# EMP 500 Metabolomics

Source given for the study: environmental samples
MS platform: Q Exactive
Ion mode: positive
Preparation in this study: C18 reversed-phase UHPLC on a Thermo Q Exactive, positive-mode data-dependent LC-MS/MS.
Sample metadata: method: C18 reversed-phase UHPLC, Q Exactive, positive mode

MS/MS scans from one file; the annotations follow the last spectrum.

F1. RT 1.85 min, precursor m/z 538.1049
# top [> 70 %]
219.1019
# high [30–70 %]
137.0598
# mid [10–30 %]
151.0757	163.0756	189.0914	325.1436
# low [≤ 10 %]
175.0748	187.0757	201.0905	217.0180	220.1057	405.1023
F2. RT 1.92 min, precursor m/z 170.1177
# top [> 70 %]
111.0806 [C7H11O+ loss of C2H5NO]	125.0963 [C8H13O+ loss of CH3NO]
# high [30–70 %]
55.0548 [C4H7+]	83.0858 [C6H11+ loss of C3H5NO2]	88.9527	97.1013 [C7H13+ loss of C2H3NO2]	107.0857 [C8H11+ loss of CH5NO2]
# mid [10–30 %]
67.0546 [C5H7+]	69.0703 [C5H9+]	72.0448 [C3H6NO+ loss of C6H10O]	79.0543 [C6H7+ loss of C3H9NO2]	81.0701 [C6H9+ loss of C3H7NO2]	89.0710	93.0701 [C7H9+ loss of C2H7NO2]	100.1122 [C6H14N+ loss of C3H2O2]	106.9633	109.0648 [C7H9O+ loss of C2H7NO]	109.1012 [C8H13+ loss of CH3NO2]	124.1124 [C8H14N+ loss of CH2O2]	128.9509	135.0804 [C9H11O+ loss of H2O + NH3]	137.0596	142.1229 [C8H16NO+ loss of CO]	146.9619	146.9818	153.0910 [C9H13O2+ loss of NH3]	170.1178 [C9H16NO2+ precursor]
# low [≤ 10 %]
83.0494 [C5H7O+ loss of C4H9NO]
F3. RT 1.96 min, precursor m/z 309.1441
# top [> 70 %]
120.0809 [C8H10N+]
# high [30–70 %]
180.1024 [C10H14NO2+]
# mid [10–30 %]
245.0796 [C14H13O4+ loss of CH8N2O]	263.0912 [C14H15O5+ loss of CH6N2]
# low [≤ 10 %]
52.9200	56.9655	60.0075 [CH2NO2+]	84.0443 [C4H6NO+]	153.0189 [C7H5O4+]	156.1003	188.8740
F4. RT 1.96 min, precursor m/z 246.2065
# top [> 70 %]
62.0605 [C2H8NO+]	73.0288 [C3H5O2+]
# high [30–70 %]
246.2065 [C13H28NO3+ precursor]
# mid [10–30 %]
81.0702 [C6H9+]	86.0966 [C5H12N+]	123.1169 [C9H15+]	124.0872
# low [≤ 10 %]
72.0810	93.0700	100.0755	109.1012	169.0856	183.1013	215.0675	228.0664	228.1024	228.1390	229.1068	232.0370	240.9113
F5. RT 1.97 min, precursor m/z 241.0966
# top [> 70 %]
241.0975 [C14H13N2O2+ precursor]
# high [30–70 %]
223.0868 [C14H11N2O+ loss of H2O]
# low [≤ 10 %]
56.9653	73.0287	81.0699	85.0648	89.0598	95.0489	97.0647	107.0489	119.0857	121.1010	123.1167	159.1170	177.0916	181.0758	184.8958	195.0903	195.1214	196.1269	205.1221	211.7765	213.1042	223.1321	224.0889	224.1076
F6. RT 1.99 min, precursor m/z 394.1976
# top [> 70 %]
72.0811 [C4H10N+]
# high [30–70 %]
136.0759 [C8H10NO+]
# mid [10–30 %]
120.0809 [C8H10N+]	166.0864 [C9H12NO2+]	229.1190 [C10H17N2O4+]	235.1445 [C13H19N2O2+]	265.1547 [C14H21N2O3+]
# low [≤ 10 %]
55.0548	84.0448	86.0967 [C5H12N+]	180.1017	249.1609 [C14H21N2O2+]	263.1391
F7. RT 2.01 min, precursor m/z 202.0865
# top [> 70 %]
184.0760 [C12H10NO+ loss of H2O]
# high [30–70 %]
202.0864 [C12H12NO2+ precursor]
# mid [10–30 %]
123.0806	151.0756
# low [≤ 10 %]
81.0706	95.0857	105.0700 [C8H9+ loss of C4H3NO2]	111.0442	124.0846	152.0788	156.0811	174.0913 [C11H12NO+ loss of CO]	185.0798
F8. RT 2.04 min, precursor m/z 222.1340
# top [> 70 %]
59.0496 [C3H7O+]	101.0598 [C5H9O2+]	119.0704 [C5H11O3+]
# high [30–70 %]
87.0442 [C4H7O2+]
# mid [10–30 %]
69.0339 [C4H5O+]
# low [≤ 10 %]
102.0631	105.0547 [C4H9O3+]	120.0737	155.0705	173.0810	205.1075

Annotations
F1 (538.1049): No annotation.
F2 (170.1177): The ion is C9H16NO2+.
F3 (309.1441): Likely formula C15H20N2O5 ([M+H]+, ion C15H21N2O5+). Likely class: Carboxylic acids and derivatives.
Possible structures for C15H20N2O5 [M+H]+ (probability): COC(=O)C(Cc1ccccc1)NC(=O)CCC(N)C(=O)O (in silico): 0.23; other: 0.77
F4 (246.2065): The ion is C13H28NO3+.
F5 (241.0966): The ion is C14H13N2O2+.
F6 (394.1976): Likely formula C19H27N3O6 ([M+H]+, ion C19H28N3O6+).
Possible structures for C19H27N3O6 [M+H]+ (probability): Glu-Val-Phe, CC(C)C(NC(=O)C(N)CCC(=O)O)C(=O)NC(Cc1ccccc1)C(=O)O: 0.10; CC(C)C(NC(=O)CCC(N)C(=O)O)C(=O)NC(Cc1ccccc1)C(=O)O (in silico): 0.10; Val-Phe-Glu, CC(C)C(N)C(=O)NC(Cc1ccccc1)C(=O)NC(CCC(=O)O)C(=O)O: 0.04; Val-Glu-Phe, CC(C)C(N)C(=O)NC(CCC(=O)O)C(=O)NC(Cc1ccccc1)C(=O)O: 0.04; other: 0.72
F7 (202.0865): Best formula C12H11NO2 as [M+H]+; not identified further.
F8 (222.1340): Likely formula C9H16O5 ([M+NH4]+, ion C9H20NO5+).
Possible structures for C9H16O5 [M+NH4]+ (probability): [(2R)-4-methoxy-4-oxobutan-2-yl] (3R)-3-hydroxybutanoate, COC(=O)CC(C)OC(=O)CC(C)O (in silico): 0.15; other: 0.85
